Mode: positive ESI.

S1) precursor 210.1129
59.050 14 C3H7O+
70.065 9 C4H8N+
81.034 34 C5H5O+
83.049 9 C5H7O+
84.045 10 C4H6NO+
100.076 12 C5H10NO+
114.055 18 C5H8NO2+ loss of C6H8O
125.071 10
140.107 13 C8H14NO+ loss of C3H2O2
142.050 15 C6H8NO3+ loss of C5H8
150.092 77 C9H12NO+ loss of C2H4O2
164.071 10 C9H10NO2+ loss of C2H6O
164.107 13 C10H14NO+ loss of CH2O2
165.102 13
166.087 16 C9H12NO2+ loss of C2H4O
168.102 35 C9H14NO2+ loss of C2H2O
176.071 18 C10H10NO2+ loss of CH6O
182.118 9 C10H16NO2+ loss of CO
192.102 18 C11H14NO2+ loss of H2O
193.098 13
194.082 37 C10H12NO3+ loss of CH4
210.113 100 C11H16NO3+ (precursor)
Which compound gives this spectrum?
Ion formula C11H16NO3+; adduct and structure open. (p = 0.97). Elutes at 2.2 min.

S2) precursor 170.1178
55.055 16 C4H7+
69.070 22 C5H9+
83.086 22 C6H11+ loss of C3H5NO2
85.065 55 C5H9O+ loss of C4H7NO
89.071 17
93.070 18 C7H9+ loss of C2H7NO2
95.086 42 C7H11+ loss of C2H5NO2
96.044 15 C5H6NO+ loss of C4H10O
97.065 18 C6H9O+ loss of C3H7NO
100.112 26 C6H14N+ loss of C3H2O2
107.086 15 C8H11+ loss of CH5NO2
109.065 19 C7H9O+ loss of C2H7NO
110.060 100 C6H8NO+ loss of C3H8O
110.097 58 C7H12N+ loss of C2H4O2
111.081 28 C7H11O+ loss of C2H5NO
125.096 24 C8H13O+ loss of CH3NO
130.967 19
138.092 89 C8H12NO+ loss of CH4O
140.107 44 C8H14NO+ loss of CH2O
142.147 17
148.977 23
170.118 88 C9H16NO2+ (precursor)
Which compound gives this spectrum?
Ion formula C9H16NO2+; adduct and structure open. Possibly formed in the source. (p = 0.97). Elutes at 2.2 min.

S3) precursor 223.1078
105.070 11 C8H9+
110.060 21 C6H8NO+
113.964 14
118.032 32
141.959 17
144.081 22 C10H10N+ loss of CH5NO3
155.975 20
161.107 76 C10H13N2+ loss of CH2O3
164.071 11 C9H10NO2+ loss of C2H5NO
164.107 26 C10H14NO+ loss of CHNO2
177.103 100 C10H13N2O+ loss of CH2O2
177.957 15
178.087 20 C10H12NO2+ loss of CH3NO
179.071 11 C10H11O3+ loss of CH4N2
179.118 13 C10H15N2O+ loss of CO2
200.973 17
205.097 78 C11H13N2O2+ loss of H2O
206.081 18 C11H12NO3+ loss of NH3
206.102 15
206.118 55
207.113 16
223.108 51 C11H15N2O3+ (precursor)
What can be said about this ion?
Ion formula C11H15N2O3+; adduct and structure open. (p = 1.00). Elutes at 2.3 min.

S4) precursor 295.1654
55.055 3 C4H7+
70.065 4 C4H8N+
72.081 4 C4H10N+
81.034 4 C5H5O+
86.097 8 C5H12N+
100.076 6 C5H10NO+
101.060 5 C5H9O2+
120.081 8 C8H10N+
136.076 9 C8H10NO+
150.092 9 C9H12NO+
178.087 20 C10H12NO2+
180.102 8 C10H14NO2+
195.113 4 C10H15N2O2+
219.065 3
250.108 4 C13H16NO4+ loss of C2H7N
261.076 5
277.119 3
277.155 16 C15H21N2O3+ loss of H2O
278.102 4
278.138 4
279.170 3
295.165 100 C15H23N2O4+ (precursor)
Best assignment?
Ion formula C15H23N2O4+; adduct and structure open. (p = 0.99). Elutes at 2.3 min.

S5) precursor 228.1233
86.060 4
100.076 4
109.065 5 C7H9O+
111.081 10 C7H11O+
114.128 7 C7H16N+
122.060 14 C7H8NO+
123.044 5 C7H7O2+
136.076 41 C8H10NO+ loss of C3H8O3
137.060 25 C8H9O2+ loss of C3H9NO2
139.112 7 C9H15O+ loss of C2H3NO3
164.071 75 C9H10NO2+ loss of C2H8O2
165.055 27 C9H9O3+ loss of C2H9NO
165.074 8
167.107 13 C10H15O2+ loss of CH3NO2
182.082 100 C9H12NO3+ loss of C2H6O
182.118 4
183.066 9 C9H11O4+ loss of C2H7N
183.085 10
183.092 11
210.113 23 C11H16NO3+ loss of H2O
211.097 4
228.123 56 C11H18NO4+ (precursor)
Which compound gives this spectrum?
Ion formula C11H18NO4+; adduct and structure open. (p = 1.00). Elutes at 2.3 min.

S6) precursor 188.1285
69.070 6 C5H9+
81.070 4 C6H9+
82.065 4
83.086 4
93.070 5 C7H9+ loss of C2H9NO3
95.086 8 C7H11+ loss of C2H7NO3
96.044 5 C5H6NO+ loss of C4H12O2
96.081 4
109.065 7 C7H9O+ loss of C2H9NO2
110.060 10 C6H8NO+ loss of C3H10O2
110.097 38 C7H12N+ loss of C2H6O3
111.081 7 C7H11O+ loss of C2H7NO2
123.081 6 C8H11O+ loss of CH7NO2
125.096 7 C8H13O+ loss of CH5NO2
128.107 6 C7H14NO+ loss of C2H4O2
138.092 100 C8H12NO+ loss of CH6O2
139.095 9
140.107 13 C8H14NO+ loss of CH4O2
153.091 5 C9H13O2+ loss of H2O + NH3
156.102 45 C8H14NO2+ loss of CH4O
170.118 54 C9H16NO2+ loss of H2O
171.121 5
Identity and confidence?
C9H18NO3+; most likely C9H17NO3 as [M+H]+. No structure assigned. (p = 0.97). Elutes at 2.3 min.

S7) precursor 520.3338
87.044 11 C4H7O2+
89.060 100 C4H9O2+
90.063 4
131.071 4 C6H11O3+
133.086 53 C6H13O3+
134.090 4
177.112 11 C8H17O4+
221.139 2 C10H21O5+
Best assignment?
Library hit: undecaethylene glycol; C22H46O12; [M+NH4]+; C(O)COCCOCCOCCOCCOCCOCCOCCOCCOCCOCCO. Elutes at 2.8 min.

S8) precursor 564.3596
87.044 12 C4H7O2+
89.060 100 C4H9O2+
90.063 4
131.071 3 C6H11O3+
133.086 52 C6H13O3+
134.089 3
177.112 11 C8H17O4+
221.139 2 C10H21O5+
Best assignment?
Level 3: C24H50O13 | [M+NH4]+ | dodecaethylene glycol or isomer | OCCOCCOCCOCCOCCOCCOCCOCCOCCOCCOCCOCCO. Elutes at 2.9 min.

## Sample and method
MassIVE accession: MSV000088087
